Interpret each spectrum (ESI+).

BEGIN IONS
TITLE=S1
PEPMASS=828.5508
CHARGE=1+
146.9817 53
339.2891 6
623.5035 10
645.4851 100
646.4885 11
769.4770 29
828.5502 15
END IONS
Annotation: The ion is C46H80NNaO8P+. Likely class: Glycerophospholipids. Estimated probability 0.99. tR 574 s. CE 30.
Annotated peaks: 828.5502 C46H80NNaO8P+ (precursor) | 769.4770 C43H71NaO8P+ (loss of C3H9N) | 623.5035 C41H67O4+ | 339.2891 C21H39O3+ | 146.9817 C2H5NaO4P+

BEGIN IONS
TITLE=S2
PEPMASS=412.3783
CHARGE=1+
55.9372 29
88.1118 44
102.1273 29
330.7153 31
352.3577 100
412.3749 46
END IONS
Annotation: The ion is C25H50NO3+. Estimated probability 0.90. tR 472 s. CE 30.
Annotated peaks: 412.3749 C25H50NO3+ (precursor) | 352.3577 C23H46NO+ (loss of C2H4O2) | 102.1273 C6H16N+ | 88.1118 C5H14N+

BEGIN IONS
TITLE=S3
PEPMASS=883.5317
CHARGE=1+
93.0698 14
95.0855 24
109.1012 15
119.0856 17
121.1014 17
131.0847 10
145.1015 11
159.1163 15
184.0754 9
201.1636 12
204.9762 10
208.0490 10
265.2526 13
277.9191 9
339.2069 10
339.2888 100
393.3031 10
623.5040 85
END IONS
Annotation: Likely formula C47H79O13P ([M+H]+, ion C47H80O13P+). Estimated probability 0.95. tR 446 s. CE 30.
Annotated peaks: 623.5040 C41H67O4+ | 339.2888 C21H39O3+ | 339.2069 C19H32O3P+ | 265.2526 C18H33O+ | 201.1636 C15H21+ | 159.1163 C12H15+ | 145.1015 C11H13+ | 131.0847 C10H11+ | 121.1014 C9H13+ | 119.0856 C9H11+ | 109.1012 C8H13+ | 95.0855 C7H11+ | 93.0698 C7H9+

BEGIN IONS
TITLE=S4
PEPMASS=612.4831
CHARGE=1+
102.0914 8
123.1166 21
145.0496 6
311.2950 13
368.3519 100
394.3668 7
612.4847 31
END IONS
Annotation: Ion formula probably C35H66NO7+. Estimated probability 0.62. tR 564 s. CE 30.
Annotated peaks: 612.4847 C35H66NO7+ (precursor) | 394.3668 C25H48NO2+ | 368.3519 C23H46NO2+ | 145.0496 C6H9O4+ | 123.1166 C9H15+ | 102.0914 C5H12NO+

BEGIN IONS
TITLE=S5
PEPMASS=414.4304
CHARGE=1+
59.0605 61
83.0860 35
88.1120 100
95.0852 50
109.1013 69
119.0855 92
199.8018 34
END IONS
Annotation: The ion is C26H56NO2+. Estimated probability 0.95. tR 443 s. CE 30.
Annotated peaks: 109.1013 C8H13+ | 95.0852 C7H11+ | 83.0860 C6H11+

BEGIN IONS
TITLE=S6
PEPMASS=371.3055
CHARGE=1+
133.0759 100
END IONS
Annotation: Likely formula C24H38N2O ([M+H]+, ion C24H39N2O+). Estimated probability 0.91. tR 451 s. CE 30.
Annotated peaks: 133.0759 C8H9N2+

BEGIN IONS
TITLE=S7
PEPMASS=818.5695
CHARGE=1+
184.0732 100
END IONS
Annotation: Ion formula probably C47H81NO8P+. Estimated probability 0.85. tR 505 s. CE 30.
Annotated peaks: 184.0732 C5H15NO4P+

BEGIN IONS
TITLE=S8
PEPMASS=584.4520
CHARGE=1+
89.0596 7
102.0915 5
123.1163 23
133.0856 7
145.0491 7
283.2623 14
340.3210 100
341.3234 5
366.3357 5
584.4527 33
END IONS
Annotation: The ion is C33H62NO7+. Estimated probability 0.99. tR 438 s. CE 30.
Annotated peaks: 584.4527 C33H62NO7+ (precursor) | 366.3357 C23H44NO2+ | 340.3210 C21H42NO2+ | 283.2623 C18H35O2+ | 145.0491 C6H9O4+ | 123.1163 C9H15+ | 102.0915 C5H12NO+

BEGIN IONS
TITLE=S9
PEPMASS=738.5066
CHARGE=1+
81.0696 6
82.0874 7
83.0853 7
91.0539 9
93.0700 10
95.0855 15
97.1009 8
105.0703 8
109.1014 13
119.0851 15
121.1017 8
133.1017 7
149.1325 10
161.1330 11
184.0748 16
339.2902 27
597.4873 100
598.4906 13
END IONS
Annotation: The ion is C41H73NO8P+. Estimated probability 1.00. tR 558 s. CE 30.
Annotated peaks: 597.4873 C39H65O4+ (loss of C2H8NO4P) | 184.0748 C12H10NO+ | 161.1330 C12H17+ | 149.1325 C11H17+ | 133.1017 C10H13+ | 121.1017 C9H13+ | 119.0851 C9H11+ | 109.1014 C8H13+ | 105.0703 C8H9+ | 97.1009 C7H13+ | 95.0855 C7H11+ | 93.0700 C7H9+ | 91.0539 C7H7+ | 83.0853 C6H11+ | 81.0696 C6H9+

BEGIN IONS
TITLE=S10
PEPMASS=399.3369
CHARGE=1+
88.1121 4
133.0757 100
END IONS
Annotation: The ion is C26H43N2O+. Estimated probability 0.97. tR 578 s. CE 30.
Annotated peaks: 133.0757 C8H9N2+ | 88.1121 C5H14N+

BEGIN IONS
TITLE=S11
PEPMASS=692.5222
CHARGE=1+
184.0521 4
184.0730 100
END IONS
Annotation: phosphatidylcholine; PC 29:0; C37H74NO8P; [M+H]+. tR 541 s. CE 30.
Annotated peaks: 184.0730 C5H15NO4P+

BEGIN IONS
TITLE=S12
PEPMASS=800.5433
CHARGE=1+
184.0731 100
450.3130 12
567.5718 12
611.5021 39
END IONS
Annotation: The ion is C43H79NO10P+. Estimated probability 0.90. tR 504 s. CE 30.
Annotated peaks: 611.5021 C40H67O4+ (loss of C3H12NO6P) | 567.5718 C40H73N+• | 450.3130 C26H45NO3P+ | 184.0731 C5H15NO4P+

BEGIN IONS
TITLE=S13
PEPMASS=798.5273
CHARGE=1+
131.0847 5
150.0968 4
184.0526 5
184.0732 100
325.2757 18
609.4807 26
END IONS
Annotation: The ion is C43H77NO10P+. Likely class: Glycerophospholipids. Estimated probability 0.91. tR 437 s. CE 30.
Annotated peaks: 325.2757 C23H35N+• | 184.0732 C5H15NO4P+ | 131.0847 C10H11+

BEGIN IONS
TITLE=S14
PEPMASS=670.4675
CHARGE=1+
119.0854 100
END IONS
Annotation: Ion formula probably C40H64NO7+. Estimated probability 0.77. tR 469 s. CE 30.
Annotated peaks: 119.0854 C9H11+

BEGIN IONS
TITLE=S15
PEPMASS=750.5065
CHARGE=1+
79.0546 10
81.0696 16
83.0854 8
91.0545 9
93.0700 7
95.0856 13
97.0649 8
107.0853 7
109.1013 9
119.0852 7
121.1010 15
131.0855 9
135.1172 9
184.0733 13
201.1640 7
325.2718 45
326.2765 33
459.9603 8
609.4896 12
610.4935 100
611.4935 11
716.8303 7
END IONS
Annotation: The ion is C42H73NO8P+. Likely class: Glycerophospholipids. Estimated probability 1.00. tR 567 s. CE 30.
Annotated peaks: 610.4935 C36H69NO4P+ (loss of C6H4O4) | 201.1640 C15H21+ | 184.0733 C5H15NO4P+ | 135.1172 C10H15+ | 131.0855 C10H11+ | 121.1010 C9H13+ | 119.0852 C9H11+ | 109.1013 C8H13+ | 107.0853 C8H11+ | 97.0649 C6H9O+ | 95.0856 C7H11+ | 93.0700 C7H9+ | 91.0545 C7H7+ | 83.0854 C6H11+ | 81.0696 C6H9+ | 79.0546 C6H7+

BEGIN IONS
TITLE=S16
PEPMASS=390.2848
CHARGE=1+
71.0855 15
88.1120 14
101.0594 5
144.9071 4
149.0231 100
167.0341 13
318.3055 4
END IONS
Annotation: The ion is C20H40NO6+. This ion alone may not settle the call. Estimated probability 0.93. tR 434 s. CE 30.
Annotated peaks: 167.0341 C8H7O4+ | 149.0231 C8H5O3+ | 101.0594 C5H9O2+ | 88.1120 C5H14N+ | 71.0855 C5H11+

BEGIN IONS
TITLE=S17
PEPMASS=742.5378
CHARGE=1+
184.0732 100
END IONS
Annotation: Likely formula C41H76NO8P ([M+H]+, ion C41H77NO8P+). Estimated probability 0.95. tR 515 s. CE 30.
Annotated peaks: 184.0732 C5H15NO4P+

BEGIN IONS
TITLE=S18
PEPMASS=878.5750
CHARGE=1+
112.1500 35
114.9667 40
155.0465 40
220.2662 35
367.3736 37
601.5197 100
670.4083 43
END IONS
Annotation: phosphatidylinositol; PI 36:3; C45H81O13P; [M+NH4]+. Sum composition; the individual chains are not resolved. tR 529 s. CE 30.
Annotated peaks: 601.5197 C39H69O4+ | 155.0465 C4H12O4P+

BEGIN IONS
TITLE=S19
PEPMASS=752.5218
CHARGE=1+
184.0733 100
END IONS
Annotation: Level 3: PC 34:5 | C42H74NO8P | [M+H]+. Sum composition; the individual chains are not resolved. tR 450 s. CE 30.
Annotated peaks: 184.0733 C5H15NO4P+

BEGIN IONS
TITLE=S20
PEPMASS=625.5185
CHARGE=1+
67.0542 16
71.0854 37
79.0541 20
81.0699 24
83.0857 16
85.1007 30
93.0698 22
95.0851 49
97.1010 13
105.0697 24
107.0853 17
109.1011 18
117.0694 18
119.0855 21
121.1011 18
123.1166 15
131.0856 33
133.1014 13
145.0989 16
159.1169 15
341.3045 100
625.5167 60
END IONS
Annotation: Ion formula probably C41H69O4+. Estimated probability 0.75. tR 554 s. CE 30.
Annotated peaks: 625.5167 C41H69O4+ (precursor) | 341.3045 C21H41O3+ | 159.1169 C12H15+ | 133.1014 C10H13+ | 131.0856 C10H11+ | 123.1166 C9H15+ | 121.1011 C9H13+ | 119.0855 C9H11+ | 117.0694 C9H9+ | 109.1011 C8H13+ | 107.0853 C8H11+ | 105.0697 C8H9+ | 97.1010 C7H13+ | 95.0851 C7H11+ | 93.0698 C7H9+ | 85.1007 C6H13+ | 83.0857 C6H11+ | 81.0699 C6H9+ | 79.0541 C6H7+ | 71.0854 C5H11+ | 67.0542 C5H7+

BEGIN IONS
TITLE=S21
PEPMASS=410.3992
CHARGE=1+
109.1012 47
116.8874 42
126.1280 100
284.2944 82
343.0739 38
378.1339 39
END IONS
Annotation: The ion is C26H52NO2+. Estimated probability 0.99. tR 511 s. CE 30.
Annotated peaks: 284.2944 C18H38NO+ (loss of C8H14O) | 126.1280 C8H16N+ | 109.1012 C8H13+

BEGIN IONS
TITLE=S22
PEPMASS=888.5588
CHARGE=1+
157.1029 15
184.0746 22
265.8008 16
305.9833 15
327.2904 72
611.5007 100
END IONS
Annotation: Lipid: PI 37:5 (C46H79O13P, [M+NH4]+). tR 494 s. CE 30.

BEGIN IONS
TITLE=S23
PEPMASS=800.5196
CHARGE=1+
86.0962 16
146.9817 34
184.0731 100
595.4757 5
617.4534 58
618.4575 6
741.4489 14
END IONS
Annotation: The ion is C44H76NNaO8P+. Likely class: Glycerophospholipids. Estimated probability 0.98. tR 457 s. CE 30.
Annotated peaks: 146.9817 C2H5NaO4P+ | 86.0962 C5H12N+

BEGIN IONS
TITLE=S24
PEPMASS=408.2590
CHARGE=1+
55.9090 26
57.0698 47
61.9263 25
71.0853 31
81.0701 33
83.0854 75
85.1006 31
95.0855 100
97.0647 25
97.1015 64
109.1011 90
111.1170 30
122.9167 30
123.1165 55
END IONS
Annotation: Formula only (level 4): C19H34O8, [M+NH4]+. tR 566 s. CE 30.
Annotated peaks: 123.1165 C9H15+ | 111.1170 C8H15+ | 109.1011 C8H13+ | 97.1015 C7H13+ | 97.0647 C6H9O+ | 95.0855 C7H11+ | 85.1006 C6H13+ | 83.0854 C6H11+ | 81.0701 C6H9+ | 71.0853 C5H11+ | 57.0698 C4H9+

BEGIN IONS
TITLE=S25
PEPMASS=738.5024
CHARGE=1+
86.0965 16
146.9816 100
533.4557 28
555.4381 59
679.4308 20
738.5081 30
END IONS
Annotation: Ion formula probably C39H74NNaO8P+. tR 484 s. CE 30.
Annotated peaks: 738.5081 C39H74NNaO8P+ (precursor) | 679.4308 C36H65NaO8P+ (loss of C3H9N) | 533.4557 C34H61O4+ | 146.9816 C2H5NaO4P+ | 86.0965 C5H12N+

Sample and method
Sample origin: Caenorhabditis elegans
Acquired on: Thermo Orbitrap ID-X Tribrid
Material: whole worms (day 1 adults)
Time: day 1 adult
Method: positive mode lipidomics, C18
Medium: NGM plates with OP50, 51 mM NaCl
Genotype: osm-8(dr170) mutant
Sample: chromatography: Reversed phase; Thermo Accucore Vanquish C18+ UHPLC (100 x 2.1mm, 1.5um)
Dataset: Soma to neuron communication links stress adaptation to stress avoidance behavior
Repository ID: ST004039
